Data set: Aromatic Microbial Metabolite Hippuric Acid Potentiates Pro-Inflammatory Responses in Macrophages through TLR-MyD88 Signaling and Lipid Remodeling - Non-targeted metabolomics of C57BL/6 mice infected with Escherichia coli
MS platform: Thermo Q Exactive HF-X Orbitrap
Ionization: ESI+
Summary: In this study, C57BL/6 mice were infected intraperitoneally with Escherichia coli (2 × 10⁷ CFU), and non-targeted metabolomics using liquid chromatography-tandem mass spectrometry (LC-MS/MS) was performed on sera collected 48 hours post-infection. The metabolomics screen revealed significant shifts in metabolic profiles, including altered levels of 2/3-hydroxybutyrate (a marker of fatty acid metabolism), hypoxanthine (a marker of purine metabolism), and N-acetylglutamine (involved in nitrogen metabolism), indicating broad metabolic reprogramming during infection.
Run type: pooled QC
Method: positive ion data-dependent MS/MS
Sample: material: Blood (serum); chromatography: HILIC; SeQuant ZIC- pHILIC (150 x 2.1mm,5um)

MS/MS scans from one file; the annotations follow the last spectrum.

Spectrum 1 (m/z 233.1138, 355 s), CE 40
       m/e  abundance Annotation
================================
  130.0504        100 C5H8NO3+ (loss of C4H9NO2)
   84.0447         58 C4H6NO+ (loss of C5H11NO4)
   85.0289         37 C4H5O2+ (loss of C5H12N2O3)
   86.0319         26
  144.9937         24
  104.0711         19 C4H10NO2+ (loss of C5H7NO3)
  233.1147         17 precursor
  147.0767         15 C5H11N2O3+ (loss of C4H6O2)
  198.0772         14 C9H12NO4+ (loss of H2O + NH3)
  129.0663         12 C5H9N2O2+ (loss of C4H8O3)
  189.0875         12 C7H13N2O4+ (loss of C2H4O)
   69.0337          9 C4H5O+ (loss of C5H12N2O4)
  216.0871          7 C9H14NO5+ (loss of NH3)
   61.0313          6
Spectrum 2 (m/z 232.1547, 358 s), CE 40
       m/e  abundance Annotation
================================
   85.0286        100 C4H5O2+ (loss of C7H17NO2)
  232.1548         40 precursor
  173.0809         10 C8H13O4+ (loss of C3H9N)
   60.0811          7 C3H10N+ (loss of C8H12O4)
  144.1019          3 C7H14NO2+ (loss of C4H8O2)
Spectrum 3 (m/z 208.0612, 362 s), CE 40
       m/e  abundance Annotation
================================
  162.0554        100 C9H8NO2+ (loss of CH2O2)
  190.0504          7 C10H8NO3+ (loss of H2O)
  149.0597          6 C9H9O2+ (loss of CHNO2)
  134.0604          5 C8H8NO+ (loss of C2H2O3)
  144.0449          4 C9H6NO+ (loss of CH2O2 + H2O)
  208.0613          4 precursor
Spectrum 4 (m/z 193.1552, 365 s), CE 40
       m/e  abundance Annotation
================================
  118.0866        100 C5H12NO2+ (loss of C3H9NO)
   72.0810         35 C4H10N+ (loss of C4H11NO3)
  123.0114         16
  165.1391         13
   71.0731          5
   76.0759          5 C3H10NO+ (loss of C5H11NO2)
  147.0805          3
   97.0887          3
  110.0599          3
  135.0441          3
  148.1122          3
   56.0499          3
  124.1120          2
  193.1562          2 precursor
  125.0834          2
   58.0656          2
Spectrum 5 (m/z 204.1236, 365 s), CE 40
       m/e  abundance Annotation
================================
   85.0286        100 C4H5O2+ (loss of C5H13NO2)
  204.1235         39 precursor
   60.0811         12 C3H10N+ (loss of C6H8O4)
  145.0499         12 C6H9O4+ (loss of C3H9N)
  144.1022          3
Spectrum 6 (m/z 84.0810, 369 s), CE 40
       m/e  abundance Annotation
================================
   84.0811        100 precursor
   56.0499         34 C3H6N+ (loss of C2H4)
   67.0546          8 C5H7+ (loss of NH3)
   57.0702          4 C4H9+ (loss of HCN)
   69.0576          4
   82.0653          2
   69.0424          2
Spectrum 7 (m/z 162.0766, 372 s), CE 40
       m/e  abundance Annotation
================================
   84.0447        100 C4H6NO+ (loss of C2H6O3)
  116.0709         59 C5H10NO2+ (loss of CH2O2)
  126.0553         27
  130.0503         27 C5H8NO3+ (loss of CH4O)
  118.0655         20
  144.0449         18
  144.0659         17 C6H10NO3+ (loss of H2O)
  105.0337         17
  116.0499         16
   56.0498         14 C3H6N+ (loss of C3H6O4)
   98.0602         10 C5H8NO+ (loss of CH2O2 + H2O)
  145.0497         10 C6H9O4+ (loss of NH3)
  134.0602         10
  162.0761          9 precursor
   76.0395          8
   85.0286          8 C4H5O2+ (loss of C2H7NO2)
  103.0391          7 C4H7O3+ (loss of C2H5NO)
   97.0288          6
  102.0550          5 C4H8NO2+ (loss of C2H4O2)
   60.0812          4
   91.0541          4
   69.0338          4
Spectrum 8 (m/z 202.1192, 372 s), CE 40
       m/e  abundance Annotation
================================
  202.1194        100 precursor
  102.0917         81 C5H12NO+ (loss of C3H4N2O2)
   70.0654         73 C4H8N+ (loss of C4H8N2O3)
   71.0606         62 C3H7N2+ (loss of C5H9NO3)
  118.0866         29 C5H12NO2+ (loss of C3H4N2O)
   71.0494         26 C4H7O+ (loss of C4H9N3O2)
   62.0604         22 C2H8NO+ (loss of C6H8N2O2)
   88.0760         15 C4H10NO+ (loss of C4H6N2O2)
  158.1293         12 C7H16N3O+ (loss of CO2)
   85.0650         11 C5H9O+ (loss of C3H7N3O2)
   84.0813          6 C5H10N+ (loss of C3H6N2O3)
  115.0393          6 C5H7O3+ (loss of C3H9N3)
   88.0870          6 C3H10N3+ (loss of C5H6O3)
  114.0554          5 C5H8NO2+ (loss of C3H8N2O)
   81.0699          4 C6H9+ (loss of C2H7N3O3)
  123.1167          4
   57.0702          4 C4H9+ (loss of C4H7N3O3)
  140.1189          3 C7H14N3+ (loss of CH2O3)
  174.1240          3
   69.0339          2
   83.0857          2
  146.1177          2
Spectrum 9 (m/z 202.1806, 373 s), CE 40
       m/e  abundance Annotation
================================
   70.0654        100 C4H8N+ (loss of C7H16O2)
   71.0606         84
  202.1805         45 precursor
   71.0494         31 C4H7O+ (loss of C7H17NO)
  118.0866         27 C5H12NO2+ (loss of C6H12)
  102.0916         23 C5H12NO+ (loss of C6H12O)
   88.0759         18 C4H10NO+ (loss of C7H14O)
  158.1292         17
   62.0604          7 C2H8NO+ (loss of C9H16O)
  115.0393          7
  140.1184          6
   88.0871          6
  114.0551          6
  174.1242          4
   84.0809          3
   69.0337          2
   57.0448          2
  132.0660          2
Spectrum 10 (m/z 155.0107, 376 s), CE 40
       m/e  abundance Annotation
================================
   98.9845        100 H4O4P+ (loss of C3H4O)
   67.0545         19
  109.0399         17
  155.0109         13 precursor
  109.1016         11
   57.0338          8 C3H5O+ (loss of H3PO4)
   83.0493          6
   55.0546          5
  111.0443          5
   81.0701          4
   85.0762          4
  113.0601          4
   95.0856          4
   83.0607          4
  114.0912          3
  127.0757          3
  111.0555          3
   81.0449          3
   69.0702          3
   56.0498          3
   99.0442          3
   85.0650          3
Spectrum 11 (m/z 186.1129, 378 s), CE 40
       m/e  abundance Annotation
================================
  186.1123        100 precursor
  168.1021         18 C9H14NO2+ (loss of H2O)
  126.0918         17 C7H12NO+ (loss of C2H4O2)
   95.0491          6 C6H7O+ (loss of C3H9NO2)
   72.0808          5 C4H10N+ (loss of C5H6O3)
  124.1118          4 C8H14N+ (loss of CH2O3)
   67.0544          3 C5H7+ (loss of C4H9NO3)
  138.0547          3 C7H8NO2+ (loss of C2H8O)
   74.0600          3 C3H8NO+ (loss of C6H8O2)
  111.0535          3
   70.0652          2 C4H8N+ (loss of C5H8O3)
  126.0555          2 C6H8NO2+ (loss of C3H8O)
  140.1177          2
   86.0600          2 C4H8NO+ (loss of C5H8O2)
  113.0601          2 C6H9O2+ (loss of C3H7NO)
   81.0698          2 C6H9+ (loss of C3H7NO3)
  124.0268          2
  180.8762          2
   76.0844          2
   75.9454          2
Spectrum 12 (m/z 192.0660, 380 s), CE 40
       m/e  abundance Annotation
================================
  146.0605        100 C9H8NO+ (loss of CH2O2)
  174.0554         29 C10H8NO2+ (loss of H2O)
   94.0654         23 C6H8N+ (loss of C4H2O3)
  150.0554         21 C8H8NO2+ (loss of C2H2O)
  132.0450         16 C8H6NO+ (loss of C2H4O2)
  192.0660         16 precursor
  104.0497         13 C7H6N+ (loss of C3H4O3)
   99.0079         13 C4H3O3+ (loss of C6H7N)
  119.0493         11 C8H7O+ (loss of C2H3NO2)
  118.0655          5 C8H8N+ (loss of C2H2O3)
  129.0662          5
  164.0712          5 C9H10NO2+ (loss of CO)
  174.1496          4
   98.0968          3
  128.0501          3
  133.0650          3
  116.1076          2
   91.0551          2
  122.0605          2
  118.0752          2
Spectrum 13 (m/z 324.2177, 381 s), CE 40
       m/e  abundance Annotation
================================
  149.0244        100 C8H5O3+ (loss of C10H25NO)
  130.0869         49
  307.1700         37
  144.8530         29
Spectrum 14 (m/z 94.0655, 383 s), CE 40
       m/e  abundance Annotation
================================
   94.0655        100 precursor
   53.0390          3 C4H5+ (loss of C2H3N)
   77.0390          3 C6H5+ (loss of NH3)
Spectrum 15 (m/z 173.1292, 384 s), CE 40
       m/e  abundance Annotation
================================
   86.0967        100 C5H12N+ (loss of C3H5NO2)
  111.0443         35
  132.1024         32 C6H14NO2+ (loss of C2H3N)
   70.0654         26 C4H8N+ (loss of C4H9NO2)
  155.0707         25
  101.0600         17 C5H9O2+ (loss of C3H8N2)
   83.0495         16 C5H7O+ (loss of C3H10N2O)
   55.0546         11 C4H7+ (loss of C4H10N2O2)
  129.0552          8
  130.1591          7
   67.0544          6 C5H7+ (loss of C3H10N2O2)
  110.1044          6
   69.0700          5 C5H9+ (loss of C3H8N2O2)
  127.0755          5 C7H11O2+ (loss of CH6N2)
  173.1325          4
  117.9698          4
   57.0703          4
   85.0398          3
  125.1074          3
   87.0443          3
  156.1018          2
   89.0233          2
Spectrum 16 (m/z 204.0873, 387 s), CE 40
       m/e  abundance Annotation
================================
   85.0287        100 C4H5O2+ (loss of C4H9NO3)
  145.0500         14 C6H9O4+ (loss of C2H5NO)
   60.0811         11 C3H10N+ (loss of C5H4O5)
  144.1022          4
Spectrum 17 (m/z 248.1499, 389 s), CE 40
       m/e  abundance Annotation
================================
   85.0287        100 C4H5O2+ (loss of C7H17NO3)
  248.1499         79 precursor
  103.0393         13 C4H7O3+ (loss of C7H15NO2)
  189.0763         11 C8H13O5+ (loss of C3H9N)
   60.0811          8 C3H10N+ (loss of C8H12O5)
   87.0444          3
  144.1025          3 C7H14NO2+ (loss of C4H8O3)
  145.0503          3
Spectrum 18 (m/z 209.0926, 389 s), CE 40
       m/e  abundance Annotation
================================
   94.0654        100 C6H8N+ (*c1ccccc1N)
  146.0605         81 C9H8NO+ (loss of CH5NO2)
  192.0659         76 C10H10NO3+ (loss of NH3)
  136.0761         46 C8H10NO+ (*CC(=O)c1ccccc1N)
  120.0448         35 C7H6NO+ (*C(=O)c1ccccc1N)
  174.0555         34 C10H8NO2+ (loss of H2O + NH3)
  118.0655         31 C8H8N+ (loss of C2H5NO3)
   74.0239         21 C2H4NO2+ (loss of C8H9NO)
  150.0553         21 C8H8NO2+ (loss of C2H5NO)
   99.0081         13 C4H3O3+ (loss of C6H10N2)
  132.0450         13 C8H6NO+ (loss of C2H7NO2)
  163.0873         11 C9H11N2O+ (loss of CH2O2)
  209.0928         10 precursor
  104.0493          8 C7H6N+ (loss of C3H7NO3)
  164.0710          7 C9H10NO2+ (loss of CH3NO)
   88.0395          4 C3H6NO2+ (loss of C7H7NO)
Spectrum 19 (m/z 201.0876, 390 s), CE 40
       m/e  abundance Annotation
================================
   70.0654        100 C4H8N+ (loss of C4H5NO4)
  113.0713         72 C5H9N2O+ (loss of C3H4O3)
  159.0770         58 C6H11N2O3+ (loss of C2H2O)
  114.0554         56 C5H8NO2+ (loss of C3H5NO2)
   71.0494         49 C4H7O+ (loss of C4H6N2O3)
  119.0708         29 C5H11O3+ (loss of C3H2N2O)
  101.0600         25 C5H9O2+ (loss of C3H4N2O2)
   83.0495         20 C5H7O+ (loss of C3H6N2O3)
   82.9895         16
  115.0868         16 C5H11N2O+ (loss of C3H2O3)
  114.0913         10 C6H12NO+ (loss of C2HNO3)
   71.0606          7 C3H7N2+ (loss of C5H6O4)
   89.0597          7 C4H9O2+ (loss of C4H4N2O2)
  137.0811          7
   55.0546          4 C4H7+ (loss of C4H6N2O4)
  116.0713          4
  131.1190          3
  102.0912          3
   53.0305          3
  141.0663          3
  141.8997          3
Spectrum 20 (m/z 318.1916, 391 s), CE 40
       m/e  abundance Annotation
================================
  318.1920        100 precursor
   85.0287         73  C4H5O2+
  157.0864         22 C8H13O3+ (loss of C7H15NO3)
  175.0972         22 C8H15O4+ (loss of C7H13NO2)
   83.0859         21   C6H11+
  259.1182         11 C12H19O6+ (loss of C3H9N)
  111.0808         11  C7H11O+
   60.0812         11  C3H10N+
  139.0760         10 C8H11O2+ (loss of C7H17NO4)
  300.1453         10
  272.1496          6 C13H22NO5+ (loss of C2H6O)
  226.1089          6
   55.0546          6    C4H7+
   93.0701          5    C7H9+
  198.1129          4 C10H16NO3+ (loss of C5H12O3)
  144.1022          4 C7H14NO2+ (loss of C8H14O4)
   69.0703          4    C5H9+
   97.0651          4   C6H9O+
   61.0439          3
  215.0027          3
   95.0864          3
   86.0914          3
Spectrum 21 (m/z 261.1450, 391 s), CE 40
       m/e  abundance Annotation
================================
   86.0967        100 C5H12N+ (loss of C6H9NO5)
  132.1022         65 C6H14NO2+ (loss of C5H7NO3)
   84.0446         61 C4H6NO+ (loss of C7H15NO4)
  261.1450         28 precursor
  244.1190         14 C11H18NO5+ (loss of NH3)
  215.1548         13
  130.0500         12 C5H8NO3+ (loss of C6H13NO2)
  198.1130         12 C10H16NO3+ (loss of CH5NO2)
  142.0505          7 C6H8NO3+ (loss of C5H13NO2)
   91.0544          5
  184.1341          4
   81.0701          4
  169.0871          3 C9H13O3+ (loss of C2H8N2O2)
  111.0817          3
   75.0628          3
  114.0560          3
  143.0868          3
   56.9192          3
  111.0920          2
Spectrum 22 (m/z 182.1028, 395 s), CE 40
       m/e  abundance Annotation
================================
   69.0337        100 C4H5O+ (loss of C2H11NO4)
  139.1230         88
  129.0548         33 C6H9O3+ (loss of 2 H2O + NH3)
  165.0759         31 C6H13O5+ (loss of NH3)
   87.0441         24 C4H7O2+ (loss of C2H9NO3)
  137.0462         23
  111.0918         21
   70.0654         18
  182.1027         16 precursor
   57.0333         15 C3H5O+ (loss of C3H11NO4)
  112.0014         14
Spectrum 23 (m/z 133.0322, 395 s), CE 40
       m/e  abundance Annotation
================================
   87.0266        100 C4H7S+ (loss of CH2O2)
   61.0110         61 C2H5S+ (loss of C3H4O2)
  133.0321         52 precursor
   85.0286         14 C4H5O2+ (loss of CH4S)
   87.0998         11
  105.0370          8 C4H9OS+ (loss of CO)
   58.9953          8 C2H3S+ (loss of C3H6O2)
  105.0009          6 C3H5O2S+ (loss of C2H4)
   77.0059          6 C2H5OS+ (loss of C3H4O)
   85.0109          6 C4H5S+ (loss of CH4O2)
   75.0267          5 C3H7S+ (loss of C2H2O2)
Spectrum 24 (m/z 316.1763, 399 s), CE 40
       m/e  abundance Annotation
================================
   85.0287        100  C4H5O2+
  316.1762         93 precursor
  137.0600         29 C8H9O2+ (loss of C7H17NO4)
  109.0652         24   C7H9O+
   81.0700         18    C6H9+
   60.0812         12  C3H10N+
  211.0972          9 C11H15O4+ (loss of C4H11NO2)
  257.1027          7 C12H17O6+ (loss of C3H9N)
  239.0911          6 C12H15O5+ (loss of C3H11NO)
  213.0977          5
  194.0661          5 C6H12NO6+ (loss of C9H14)
   72.0809          5  C4H10N+
  127.0753          4 C7H11O2+ (loss of C8H15NO4)
  155.0710          4
  144.1023          3
  298.0598          3
Spectrum 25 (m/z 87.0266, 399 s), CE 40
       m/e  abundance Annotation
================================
   87.0266        100 precursor
   72.0030         52
   70.0734         48
   53.0391         22 C4H5+ (loss of H2S)
   58.9955         20 C2H3S+ (loss of C2H4)

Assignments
1 (233.1138): Likely formula C9H16N2O5 ([M+H]+, ion C9H17N2O5+). Confidence 0.93.
Ranked candidates for C9H16N2O5 [M+H]+: 3-hydroxybutyroyl glutamine, CC(O)CC(=O)NC(CCC(N)=O)C(=O)O (in silico): 0.11; other: 0.89
2 (232.1547): CAR 4:0, C11H22NO4, [M]+ (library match).
3 (208.0612): Likely formula C10H9NO4 ([M+H]+, ion C10H10NO4+). Confidence 0.96.
Ranked candidates for C10H9NO4 [M+H]+: 2-(6-hydroxy-2-oxo-1,3-dihydroindol-3-yl)acetic acid, O=C(O)CC1C(=O)Nc2cc(O)ccc21: 0.08; 2-(7-hydroxy-2-oxo-1,3-dihydroindol-3-yl)acetic acid, O=C(O)CC1C(=O)Nc2c(O)cccc21: 0.07; 2-(5-hydroxy-2-oxo-1,3-dihydroindol-3-yl)acetic acid, O=C(O)CC1C(=O)Nc2ccc(O)cc21 (in silico): 0.05; other: 0.80
4 (193.1552): The ion is C8H21N2O3+. Another ion of the same compound would help confirm this. Confidence 0.97.
5 (204.1236): The ion is C9H18NO4+. Confidence 1.00.
6 (84.0810): The ion is C5H10N+. Confidence 1.00.
7 (162.0766): Level 3: C6H11NO4 | [M+H]+ | Glutamic acid gamma methyl ester or isomer | COC(=O)CCC(N)C(=O)O
8 (202.1192): The ion is C8H16N3O3+.
9 (202.1806): The ion is C11H24NO2+. Confidence 0.99.
10 (155.0107): The ion is C3H8O5P+. Confidence 0.99.
Ranked candidates for C3H9O6P [M+H-H2O]+: Glycerol 3-phosphate, O=P(O)(O)OCC(O)CO: 0.30; other: 0.70
11 (186.1129): The ion is C9H16NO3+.
12 (192.0660): Likely formula C10H9NO3 ([M+H]+, ion C10H10NO3+).
13 (324.2177): The ion is C18H30NO4+. Likely class: Benzene and substituted derivatives. Confidence 0.92.
14 (94.0655): The ion is C6H8N+. May be an in-source fragment. Confidence 0.98.
15 (173.1292): The ion is C8H17N2O2+.
16 (204.0873): The ion is C8H14NO5+.
17 (248.1499): C11H21NO5, seen as [M+H]+: CAR 4:0;O. Only the carbons, unsaturation and extra oxygens of the chain are known.
18 (209.0926): Level 2: Kynurenine | C10H12N2O3 | [M+H]+ | Nc1ccccc1C(=O)CC(N)C(=O)O
19 (201.0876): The ion is C8H13N2O4+.
20 (318.1916): Level 3: CAR 8:1;O2 | C15H27NO6 | [M+H]+.
21 (261.1450): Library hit: gamma-Glutamylleucine; C11H20N2O5; [M+H]+; CC(C)CC(NC(=O)CCC(N)C(=O)O)C(=O)O. A positional isomer or stereoisomer could give the same spectrum.
22 (182.1028): The ion is C6H16NO5+. Confidence 1.00.
Ranked candidates for C6H12O5 [M+NH4]+: 1,5-anhydro-glucitol, OCC1OCC(O)C(O)C1O: 0.22; 2-[(1R)-1,2-dihydroxyethyl]oxolane-3,4-diol, OCC(O)C1OCC(O)C1O: 0.04; Arabino-2-deoxyhexose, OCC1OC(O)CC(O)C1O: 0.04; other: 0.70
23 (133.0322): The ion is C5H9O2S+. Confidence 1.00.
24 (316.1763): [M+H]+ of CAR 8:2;O2, C15H25NO6 (rule-based lipid annotation).
25 (87.0266): The ion is C4H7S+. May be an in-source fragment.
